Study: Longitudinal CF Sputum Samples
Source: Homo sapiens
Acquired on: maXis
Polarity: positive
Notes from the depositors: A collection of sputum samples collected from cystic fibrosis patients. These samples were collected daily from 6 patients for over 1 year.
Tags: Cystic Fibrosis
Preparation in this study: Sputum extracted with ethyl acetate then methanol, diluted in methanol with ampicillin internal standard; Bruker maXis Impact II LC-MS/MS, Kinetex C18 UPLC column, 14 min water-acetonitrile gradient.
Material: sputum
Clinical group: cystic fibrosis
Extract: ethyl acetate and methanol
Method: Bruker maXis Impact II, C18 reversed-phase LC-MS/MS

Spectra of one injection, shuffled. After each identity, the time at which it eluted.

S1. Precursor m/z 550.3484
86.0966 [56][C5H12N+] 104.1064 [140][C5H14NO+]
124.9971 [63] 184.0727 [999][C5H15NO4P+]
185.0737 [119] 212.1457 [57]
215.0357 [54] 235.1272 [48]
239.0895 [47] 265.0202 [52]
265.1044 [53] 273.1299 [74]
283.1387 [49] 323.1871 [50]
329.1942 [53] 471.2871 [60][C25H44O6P+ (C2H9NO2 lost)]
548.3610 [65] 548.8074 [48]
Result: C27H53NO8P+; most likely C27H52NO8P as [M+H]+. No structure assigned. Likely class: Glycerophospholipids. It comes off at 7.2 min.

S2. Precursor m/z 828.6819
146.9821 [48] 184.0727 [999][C5H15NO4P+]
185.0765 [58] 647.4995 [102][C36H72O7P+]
771.4914 [79] 828.6808 [58][C48H95NO7P+ (precursor)]
Result: C48H95NO7P+; most likely C48H94NO7P as [M+H]+. No structure assigned. Likely class: Glycerophospholipids. It comes off at 11.2 min.

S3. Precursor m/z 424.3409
83.0857 [95][C6H11+] 85.0278 [999][C4H5O2+]
85.0519 [140] 95.0885 [178]
105.0738 [74] 121.1011 [79][C9H13+]
137.0953 [75][C9H13O+] 144.1014 [153][C7H14NO2+]
147.1109 [63] 162.1342 [98]
198.9643 [60] 263.9985 [74]
265.2639 [65] 329.1567 [85]
339.2234 [127] 357.2265 [93]
403.1899 [70] 424.3347 [401]
Result: The ion is C25H46NO4+. Likely class: Fatty Acyls. It comes off at 7.3 min.

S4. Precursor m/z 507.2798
86.0977 [209] 120.0807 [873][C8H10N+]
129.1015 [171][C6H13N2O+] 136.0743 [174][C6H8N4+•]
141.0998 [127] 159.0917 [195][C10H11N2+]
166.0847 [134][C7H10N4O+•] 183.1119 [276][C9H15N2O2+]
188.0695 [180][C11H10NO2+] 200.1383 [719][C9H18N3O2+]
201.1238 [999][C9H17N2O3+] 205.0942 [161]
217.1308 [125] 228.1324 [203]
233.1611 [135][C9H21N4O3+] 235.1073 [136][C12H15N2O3+]
279.1693 [146][C15H23N2O3+] 302.1518 [164][C18H22O4+•]
Result: C25H39N4O7+; most likely C25H38N4O7 as [M+H]+. No structure assigned. Likely class: Polypeptides. It comes off at 4.2 min.

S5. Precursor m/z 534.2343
120.0812 [238][C8H10N+] 129.1008 [53]
130.0646 [128][C9H8N+] 131.0707 [49]
144.0807 [62][C10H10N+] 155.0820 [60][C7H11N2O2+]
159.0909 [999][C10H11N2+] 160.0942 [130]
166.0900 [99] 170.0632 [87]
183.0748 [95] 187.0855 [288][C11H11N2O+]
197.1303 [52] 258.1205 [64]
272.1699 [48] 335.1364 [165]
336.1443 [70] 369.1503 [98]
Result: C28H32N5O6+; most likely C28H31N5O6 as [M+H]+. No structure assigned. It comes off at 4.5 min.
Candidates for C28H31N5O6 [M+H]+, with the chance of each: CC(NC(=O)C1CCC(=O)N1)C(=O)NC(Cc1c[nH]c2ccccc12)C(=O)NC(Cc1ccccc1)C(=O)O (in silico), p=0.17; none of these, p=0.83

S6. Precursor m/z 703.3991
86.0951 [99] 120.0782 [77]
130.0653 [69][C9H8N+] 184.0735 [104]
201.1242 [215] 213.1584 [91]
215.1387 [124][C10H19N2O3+] 229.1174 [837][C10H17N2O4+]
229.1473 [80] 230.1191 [169]
263.1388 [999][C14H19N2O3+] 264.1392 [123]
305.1430 [73] 328.1872 [979]
329.1894 [195] 441.2686 [107][C21H37N4O6+]
700.4452 [86] 701.4464 [80]
Result: C35H55N6O9+; most likely C35H54N6O9 as [M+H]+. No structure assigned. It comes off at 4.6 min.

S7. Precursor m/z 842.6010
184.0726 [999] 185.0746 [50]
639.5576 [51] 655.5884 [40]
661.5453 [50] 781.5048 [46]
783.5309 [135][C45H77NaO7P+ (C3H9N lost)] 784.5297 [121]
785.5430 [212][C45H79NaO7P+ (C3H7N lost)] 786.5478 [111]
787.5559 [87] 838.6109 [47]
840.5820 [54] 840.6503 [88]
842.5983 [173][C48H86NNaO7P+ (precursor)]
Result: The ion is C48H86NNaO7P+. Likely class: Glycerophospholipids. This ion alone may not settle the call. It comes off at 12.1 min.
